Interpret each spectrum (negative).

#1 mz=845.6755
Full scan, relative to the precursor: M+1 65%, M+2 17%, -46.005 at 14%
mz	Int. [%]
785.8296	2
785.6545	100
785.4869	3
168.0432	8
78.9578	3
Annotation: Fragments are those of a sphingomyelin. Mass fits SM 41:1;O2, C46H93N2O6P, as [M+HCOO]-. Eluted at 818 s. Energy setting: 25.
Assigned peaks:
- 785.6545 C45H90N2O6P- (loss of C2H4O2)
- 168.0432 C4H11NO4P-

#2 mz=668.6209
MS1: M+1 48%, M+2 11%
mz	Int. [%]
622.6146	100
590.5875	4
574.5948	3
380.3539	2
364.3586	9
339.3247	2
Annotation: Ion formula C41H82NO5-; adduct and structure open. Class: Sphingolipids. Estimated probability 1.00. Eluted at 820 s. Energy setting: 25.
Assigned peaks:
- 622.6146 C40H80NO3- (loss of CH2O2)
- 364.3586 C24H46NO-

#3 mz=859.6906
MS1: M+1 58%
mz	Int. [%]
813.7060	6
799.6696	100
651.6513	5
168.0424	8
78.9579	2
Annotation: Lipid: SM 42:1;O2 (C47H95N2O6P, [M+HCOO]-). Eluted at 822 s. Energy setting: 25.
Assigned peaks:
- 799.6696 C46H92N2O6P- (loss of C2H4O2)
- 168.0424 C4H11NO4P-

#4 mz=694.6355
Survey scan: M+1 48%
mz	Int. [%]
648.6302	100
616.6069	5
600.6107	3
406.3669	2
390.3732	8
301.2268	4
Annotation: Ion formula C43H84NO5-; adduct and structure open. Estimated probability 1.00. Eluted at 823 s. Energy setting: 25.
Assigned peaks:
- 648.6302 C42H82NO3- (loss of CH2O2)
- 390.3732 C26H48NO-

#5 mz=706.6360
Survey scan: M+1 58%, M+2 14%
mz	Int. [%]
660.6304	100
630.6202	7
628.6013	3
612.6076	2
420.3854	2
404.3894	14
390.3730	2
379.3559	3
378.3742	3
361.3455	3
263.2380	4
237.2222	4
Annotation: Ion formula C44H84NO5-; adduct and structure open. Estimated probability 1.00. Eluted at 823 s. Energy setting: 25.
Assigned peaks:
- 660.6304 C43H82NO3- (loss of CH2O2)
- 630.6202 C42H80NO2- (loss of C2H4O3)
- 404.3894 C27H50NO-

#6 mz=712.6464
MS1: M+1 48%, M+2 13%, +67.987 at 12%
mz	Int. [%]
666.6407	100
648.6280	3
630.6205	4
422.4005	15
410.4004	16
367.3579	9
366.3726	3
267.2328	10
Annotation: Ion formula C43H86NO6-; adduct and structure open. Class: Sphingolipids. Estimated probability 1.00. Eluted at 829 s. Energy setting: 25.
Assigned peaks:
- 666.6407 C42H84NO4- (loss of CH2O2)
- 422.4005 C27H52NO2-
- 410.4004 C26H52NO2-
- 367.3579 C24H47O2-
- 267.2328 C17H31O2-

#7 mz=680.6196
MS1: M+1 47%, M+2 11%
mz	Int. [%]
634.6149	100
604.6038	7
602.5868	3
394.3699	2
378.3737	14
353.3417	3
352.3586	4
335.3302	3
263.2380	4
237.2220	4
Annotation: Ion formula C42H82NO5-; adduct and structure open. Estimated probability 1.00. Eluted at 831 s. Energy setting: 25.
Assigned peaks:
- 634.6149 C41H80NO3- (loss of CH2O2)
- 604.6038 C40H78NO2- (loss of C2H4O3)
- 378.3737 C25H48NO-
- 237.2220 C16H29O-

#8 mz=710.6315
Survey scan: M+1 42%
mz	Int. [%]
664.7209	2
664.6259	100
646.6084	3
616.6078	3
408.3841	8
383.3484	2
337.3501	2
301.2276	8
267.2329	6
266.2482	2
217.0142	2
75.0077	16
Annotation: Ion formula C43H84NO6-; adduct and structure open. Estimated probability 1.00. Eluted at 833 s. Energy setting: 25.
Assigned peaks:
- 664.6259 C42H82NO4- (loss of CH2O2)
- 408.3841 C26H50NO2-
- 267.2329 C17H31O2-
- 75.0077 C2H3O3-

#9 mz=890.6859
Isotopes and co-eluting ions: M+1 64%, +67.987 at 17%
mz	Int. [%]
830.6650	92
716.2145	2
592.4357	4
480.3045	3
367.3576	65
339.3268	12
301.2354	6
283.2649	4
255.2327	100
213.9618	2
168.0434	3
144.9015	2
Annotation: PC 16:0_24:0, C48H96NO8P, [M+HCOO]-; phosphatidylcholine by its class-specific fragments. Eluted at 837 s. Energy setting: 25.
Assigned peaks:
- 830.6650 C47H93NO8P- (loss of C2H4O2)
- 592.4357 C31H63NO7P-
- 367.3576 C24H47O2-
- 339.3268 C22H43O2-
- 255.2327 C16H31O2-

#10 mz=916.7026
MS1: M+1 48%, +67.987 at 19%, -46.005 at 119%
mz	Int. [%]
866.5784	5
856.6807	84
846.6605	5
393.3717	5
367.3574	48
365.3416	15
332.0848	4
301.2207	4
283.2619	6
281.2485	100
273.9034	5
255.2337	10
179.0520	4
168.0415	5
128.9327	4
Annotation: Level 3: PC 18:1_24:0 | C50H98NO8P | [M+HCOO]-. Double-bond positions are not determined. Eluted at 839 s. Energy setting: 25.
Assigned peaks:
- 856.6807 C49H95NO8P- (loss of C2H4O2)
- 846.6605 C47H93NO9P- (loss of C4H6O)
- 367.3574 C24H47O2-
- 365.3416 C24H45O2-
- 281.2485 C18H33O2-

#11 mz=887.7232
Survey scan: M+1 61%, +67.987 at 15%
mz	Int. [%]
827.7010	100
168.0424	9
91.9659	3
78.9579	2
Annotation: [M+HCOO]- of SM 44:1;O2, C49H99N2O6P (rule-based lipid annotation). Eluted at 841 s. Energy setting: 25.
Assigned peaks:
- 827.7010 C48H96N2O6P- (loss of C2H4O2)
- 168.0424 C4H11NO4P-

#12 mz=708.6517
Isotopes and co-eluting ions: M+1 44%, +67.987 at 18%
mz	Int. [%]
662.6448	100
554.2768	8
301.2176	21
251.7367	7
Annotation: Ion formula C44H86NO5-; adduct and structure open. Class: Sphingolipids. Estimated probability 0.98. Eluted at 851 s. Energy setting: 25.
Assigned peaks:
- 662.6448 C43H84NO3- (loss of CH2O2)
- 301.2176 C20H29O2-

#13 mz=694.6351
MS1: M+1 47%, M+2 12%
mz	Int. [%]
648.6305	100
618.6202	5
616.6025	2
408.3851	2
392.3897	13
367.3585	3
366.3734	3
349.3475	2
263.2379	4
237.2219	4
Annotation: Ion formula C43H84NO5-; adduct and structure open. Class: Sphingolipids. Estimated probability 1.00. Eluted at 859 s. Energy setting: 25.
Assigned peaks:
- 648.6305 C42H82NO3- (loss of CH2O2)
- 618.6202 C41H80NO2- (loss of C2H4O3)
- 392.3897 C26H50NO-
- 263.2379 C18H31O-

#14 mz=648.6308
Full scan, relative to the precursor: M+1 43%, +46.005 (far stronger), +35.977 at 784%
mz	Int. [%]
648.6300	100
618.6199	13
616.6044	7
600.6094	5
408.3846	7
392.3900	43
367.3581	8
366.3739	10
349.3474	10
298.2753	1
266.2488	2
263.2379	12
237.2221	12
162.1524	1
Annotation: Cer 42:1;O2, C42H83NO3, [M-H]- (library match). Class: ceramide. Eluted at 863 s. Energy setting: 25.
Assigned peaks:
- 648.6300 C42H82NO3- (precursor)
- 408.3846 C26H50NO2-
- 392.3900 C26H50NO-
- 367.3581 C24H47O2-
- 366.3739 C24H48NO-
- 349.3474 C24H45O-
- 298.2753 C18H36NO2-
- 266.2488 C17H32NO-
- 263.2379 C18H31O-
- 237.2221 C16H29O-

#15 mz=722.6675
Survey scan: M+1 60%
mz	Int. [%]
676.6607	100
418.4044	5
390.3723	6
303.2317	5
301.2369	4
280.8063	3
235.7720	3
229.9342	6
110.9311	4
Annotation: Ion formula C45H88NO5-; adduct and structure open. Class: Sphingolipids. Estimated probability 0.99. Eluted at 873 s. Energy setting: 25.
Assigned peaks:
- 676.6607 C44H86NO3- (loss of CH2O2)
- 418.4044 C28H52NO-
- 303.2317 C20H31O2-

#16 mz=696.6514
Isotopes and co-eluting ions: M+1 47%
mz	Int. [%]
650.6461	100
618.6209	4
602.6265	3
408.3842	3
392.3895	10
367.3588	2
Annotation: Tentative: Cer 42:0;O2 (C42H85NO3, [M+HCOO]-). (ceramide). Eluted at 880 s. Energy setting: 25.
Assigned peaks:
- 650.6461 C42H84NO3- (loss of CH2O2)
- 408.3842 C26H50NO2-
- 392.3895 C26H50NO-
- 367.3588 C24H47O2-

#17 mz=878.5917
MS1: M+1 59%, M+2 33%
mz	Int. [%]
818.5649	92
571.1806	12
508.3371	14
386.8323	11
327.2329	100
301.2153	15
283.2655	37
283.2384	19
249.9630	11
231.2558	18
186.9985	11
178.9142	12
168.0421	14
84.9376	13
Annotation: Lipid: PC 18:0_22:6 (C48H84NO8P, [M+HCOO]-). Eluted at 881 s. Energy setting: 25.
Assigned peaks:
- 327.2329 C22H31O2-
- 168.0421 C4H11NO4P-

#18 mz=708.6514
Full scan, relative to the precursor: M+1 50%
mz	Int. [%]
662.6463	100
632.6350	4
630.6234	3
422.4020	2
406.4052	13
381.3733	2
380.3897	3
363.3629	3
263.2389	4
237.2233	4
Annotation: Ion formula C44H86NO5-; adduct and structure open. Class: Sphingolipids. Estimated probability 1.00. Eluted at 888 s. Energy setting: 25.
Assigned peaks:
- 662.6463 C43H84NO3- (loss of CH2O2)
- 632.6350 C42H82NO2- (loss of C2H4O3)
- 406.4052 C27H52NO-

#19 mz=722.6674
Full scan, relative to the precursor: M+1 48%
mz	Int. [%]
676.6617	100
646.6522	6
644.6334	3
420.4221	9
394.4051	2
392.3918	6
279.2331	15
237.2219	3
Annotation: Ion formula C45H88NO5-; adduct and structure open. Class: Sphingolipids. Estimated probability 1.00. Eluted at 908 s. Energy setting: 25.
Assigned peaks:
- 676.6617 C44H86NO3- (loss of CH2O2)
- 279.2331 C18H31O2-

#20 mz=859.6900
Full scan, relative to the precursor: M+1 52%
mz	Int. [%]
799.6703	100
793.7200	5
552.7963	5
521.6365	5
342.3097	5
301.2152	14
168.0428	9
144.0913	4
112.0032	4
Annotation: Fragments are those of a sphingomyelin. Mass fits SM 42:1;O2, C47H95N2O6P, as [M+HCOO]-. Eluted at 919 s. Energy setting: 25.
Assigned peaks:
- 799.6703 C46H92N2O6P- (loss of C2H4O2)
- 168.0428 C4H11NO4P-
- 112.0032 C4H2NO3-

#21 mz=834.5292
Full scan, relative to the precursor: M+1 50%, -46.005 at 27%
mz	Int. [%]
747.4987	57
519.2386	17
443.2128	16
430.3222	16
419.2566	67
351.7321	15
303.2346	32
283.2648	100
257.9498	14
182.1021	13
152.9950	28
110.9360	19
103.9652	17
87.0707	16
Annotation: Ion formula C46H77NO10P-; adduct and structure open. Estimated probability 1.00. Eluted at 922 s. Energy setting: 25.
Assigned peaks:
- 519.2386 C27H38NO7P-•
- 419.2566 C21H40O6P-
- 283.2648 C18H35O2-
- 152.9950 C3H6O5P-

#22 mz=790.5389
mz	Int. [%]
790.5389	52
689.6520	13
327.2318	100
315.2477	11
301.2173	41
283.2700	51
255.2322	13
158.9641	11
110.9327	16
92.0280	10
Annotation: Ion C45H77NO8P-, likely [M-H]- of C45H78NO8P; structure open. Class: Glycerophospholipids. Estimated probability 0.97. Eluted at 935 s. Energy setting: 25.
Assigned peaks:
- 790.5389 C45H77NO8P- (precursor)
- 327.2318 C22H31O2-
- 301.2173 C20H29O2-
- 255.2322 C16H31O2-

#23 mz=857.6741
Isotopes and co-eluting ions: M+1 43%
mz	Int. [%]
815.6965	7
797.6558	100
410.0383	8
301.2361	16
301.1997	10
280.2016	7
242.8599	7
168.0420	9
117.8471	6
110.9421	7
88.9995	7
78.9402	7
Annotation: Fragments are those of a sphingomyelin. Mass fits SM 42:2;O2, C47H93N2O6P, as [M+HCOO]-. Only the total of carbons and double bonds is known. Eluted at 948 s. Energy setting: 25.
Assigned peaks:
- 797.6558 C46H90N2O6P- (loss of C2H4O2)

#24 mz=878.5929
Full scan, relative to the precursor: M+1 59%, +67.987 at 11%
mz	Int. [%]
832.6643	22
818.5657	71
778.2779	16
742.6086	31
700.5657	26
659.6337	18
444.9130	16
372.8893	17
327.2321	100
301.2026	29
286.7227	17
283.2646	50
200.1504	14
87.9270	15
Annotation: Fragments are those of a phosphatidylcholine. Mass fits PC 18:0_22:6, C48H84NO8P, as [M+HCOO]-. Double-bond positions are not determined. Eluted at 986 s. Energy setting: 25.
Assigned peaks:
- 327.2321 C22H31O2-
- 301.2026 C16H29O5-
- 283.2646 C18H35O2-

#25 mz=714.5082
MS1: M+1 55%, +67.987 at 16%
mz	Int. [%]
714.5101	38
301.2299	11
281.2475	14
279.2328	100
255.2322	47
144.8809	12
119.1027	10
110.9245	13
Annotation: Ion C39H73NO8P-, likely [M-H]- of C39H74NO8P; structure open. Class: Glycerophospholipids. Estimated probability 0.95. Eluted at 1005 s. Energy setting: 25.
Assigned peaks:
- 714.5101 C39H73NO8P- (precursor)
- 281.2475 C18H33O2-
- 279.2328 C18H31O2-
- 255.2322 C16H31O2-

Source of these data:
Organism or sample type: Mus musculus
Instrument: Thermo Q Exactive Plus Orbitrap
Preparation in this study: Liver lipids extracted by MTBE/methanol/water, dried under nitrogen; reversed-phase C18 UPLC; Q Exactive Plus, positive and negative ESI, MS1 200-1800, HCD MS2; LipidSearch identification.
Sample: method: negative mode, reversed phase C18; material: liver; time: 3 h NAC; genotype: wild type; treatment: 24 h fasting then N-acetylcysteine
Data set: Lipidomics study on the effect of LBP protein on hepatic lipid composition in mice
